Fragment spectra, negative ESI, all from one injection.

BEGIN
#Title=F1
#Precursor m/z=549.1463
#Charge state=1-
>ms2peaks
59.014|19 C2H3O2- / 71.014|21 C3H3O2- / 72.993|6 C2HO3- / 75.009|15 C2H3O3- / 85.030|30 C4H5O2- /
87.009|7 C3H3O3- / 93.035|54 C6H5O- / 95.014|6 C5H3O2- / 99.009|16 C4H3O3- / 113.025|23 C5H5O3- /
129.020|4 C5H5O4- / 137.025|95 C7H5O3- / 211.061|11 C10H11O5- / 249.062|42 C9H13O8- / 267.072|25 C9H15O9- /
369.083|10 C16H17O10- (C6H12O6 lost) / 387.094|85 C16H19O11- (C6H10O5 lost) / 549.147|100 C22H29O16- (precursor)
END
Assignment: Ion C22H29O16-, likely [M-H]- of C22H30O16; structure open. Energy setting: 27.5.

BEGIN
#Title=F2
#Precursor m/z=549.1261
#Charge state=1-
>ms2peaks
57.035|14 C3H5O- / 59.014|9 C2H3O2- / 71.014|7 C3H3O2- / 85.030|100 C4H5O2- / 119.050|10 C8H7O- /
123.045|6 C7H7O2- / 129.020|11 C5H5O4- / 134.038|9 / 143.050|9 C10H7O- / 147.030|13 C5H7O5- /
163.040|8 C9H7O3- / 191.020|61 C6H7O7- / 209.030|12 C6H9O8- / 251.072|9 C16H11O3- / 252.078|5 /
280.075|11 C17H12O4-• / 295.098|7 C18H15O4- / 357.098|92 C19H17O7- (C6H8O7 lost)
END
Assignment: The ion is C25H25O14-. Energy setting: 27.5.

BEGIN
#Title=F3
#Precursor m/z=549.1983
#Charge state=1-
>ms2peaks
59.014|18 C2H3O2- / 71.014|13 C3H3O2- / 73.030|5 C3H5O2- / 85.030|16 C4H5O2- / 96.960|11 /
101.025|6 C4H5O3- / 113.024|5 C5H5O3- / 136.017|42 C7H4O3-• / 137.025|8 C7H5O3- / 151.004|8 /
151.040|50 C8H7O3- / 166.027|24 C8H6O4-• / 181.051|31 C9H9O4- / 357.098|14 C19H17O7- (C8H16O5 lost) / 372.123|7 /
387.145|100 C21H23O7- (C6H10O5 lost) / 387.241|7 / 388.147|8
END
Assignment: Ion C27H33O12-, likely [M-H]- of C27H34O12; structure open. Class: Lignan glycosides. Energy setting: 27.5.
Ranked candidates for C27H34O12 [M-H]-: Eucommin A, COc1cc(C2OCC3C(c4cc(OC)c(OC5OC(CO)C(O)C(O)C5O)c(OC)c4)OCC23)ccc1O, p=0.16 | Isoeucommin A, COc1cc(C2OCC3C(c4cc(OC)c(O)c(OC)c4)OCC23)ccc1OC1OC(CO)C(O)C(O)C1O, p=0.06 | something else, p=0.78

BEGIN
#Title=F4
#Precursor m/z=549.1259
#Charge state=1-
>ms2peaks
57.035|13 C3H5O- / 59.014|16 C2H3O2- / 71.014|12 C3H3O2- / 75.009|7 C2H3O3- / 85.030|100 C4H5O2- /
89.024|6 C3H5O3- / 113.025|9 C5H5O3- / 129.020|11 C5H5O4- / 134.037|7 / 147.031|10 C5H7O5- /
163.040|6 C9H7O3- / 191.020|59 C6H7O7- / 209.031|21 C6H9O8- / 225.077|7 C11H13O5- / 251.071|8 C16H11O3- /
280.074|8 / 295.098|6 C18H15O4- / 357.098|74 C19H17O7- (C6H8O7 lost)
END
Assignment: The ion is C25H25O14-. Energy setting: 27.5.

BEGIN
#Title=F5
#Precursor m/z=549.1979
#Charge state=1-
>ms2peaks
59.014|20 C2H3O2- / 71.014|10 C3H3O2- / 73.030|7 C3H5O2- / 85.030|18 C4H5O2- / 89.024|6 C3H5O3- /
96.960|21 / 101.025|10 C4H5O3- / 136.017|47 C7H4O3-• / 137.025|9 C7H5O3- / 151.004|7 /
151.040|64 C8H7O3- / 166.027|30 C8H6O4-• / 181.051|35 C9H9O4- / 357.098|12 C19H17O7- (C8H16O5 lost) / 372.121|8 /
387.145|100 C21H23O7- (C6H10O5 lost) / 387.241|8 / 388.148|9
END
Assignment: Ion C27H33O12-, likely [M-H]- of C27H34O12; structure open. Class: Lignan glycosides. Energy setting: 27.5.
Ranked candidates for C27H34O12 [M-H]-: Eucommin A, COc1cc(C2OCC3C(c4cc(OC)c(OC5OC(CO)C(O)C(O)C5O)c(OC)c4)OCC23)ccc1O, p=0.16 | Isoeucommin A, COc1cc(C2OCC3C(c4cc(OC)c(O)c(OC)c4)OCC23)ccc1OC1OC(CO)C(O)C(O)C1O, p=0.06 | something else, p=0.78

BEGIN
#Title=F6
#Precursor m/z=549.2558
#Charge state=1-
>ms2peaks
57.035|8 C3H5O- / 59.014|100 C2H3O2- / 71.014|75 C3H3O2- / 85.030|63 C4H5O2- / 87.009|7 C3H3O3- /
89.025|82 C3H5O3- / 101.025|46 C4H5O3- / 113.025|32 C5H5O3- / 119.035|38 C4H7O4- / 143.035|6 C6H7O4- /
147.030|8 / 161.046|14 C6H9O5- / 179.056|19 / 191.020|19 / 209.031|11 /
357.098|12 / 387.203|8 / 549.257|54 C25H41O13- (precursor)
END
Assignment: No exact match. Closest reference: Linalyl beta-vicianoside, C=CC(C)(CCC=C(C)C)OC1OC(COC2OCC(O)C(O)C2O)C(O)C(O)C1O ([M+HCOO]- 493.2291), shifted by +56.0262 (+C3H4O). Formula C24H40O11, [M+HCOO]-. Treat the relationship as a lead only. Energy setting: 27.5.

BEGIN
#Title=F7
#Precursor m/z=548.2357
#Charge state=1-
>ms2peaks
59.014|29 C2H3O2- / 61.988|100 / 71.014|4 C3H3O2- / 85.030|3 / 101.024|2 /
113.024|2 / 441.248|2 / 488.332|2
END
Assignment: Best ion formula, uncertain: C24H38NO13-. Energy setting: 27.5.

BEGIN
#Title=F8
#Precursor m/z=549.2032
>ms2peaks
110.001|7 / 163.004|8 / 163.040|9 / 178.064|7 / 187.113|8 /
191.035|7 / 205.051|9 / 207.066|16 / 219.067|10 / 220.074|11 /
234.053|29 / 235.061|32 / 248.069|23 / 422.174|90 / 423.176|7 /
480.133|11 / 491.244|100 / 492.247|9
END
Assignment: No annotation. Energy setting: 27.5.

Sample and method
Study organism: Rhynchosia volubilis
Mass spectrometer: Q Exactive
Data set: Reference metabolome of Rhynchosia volubilis, several tissues, redundant spectra removed
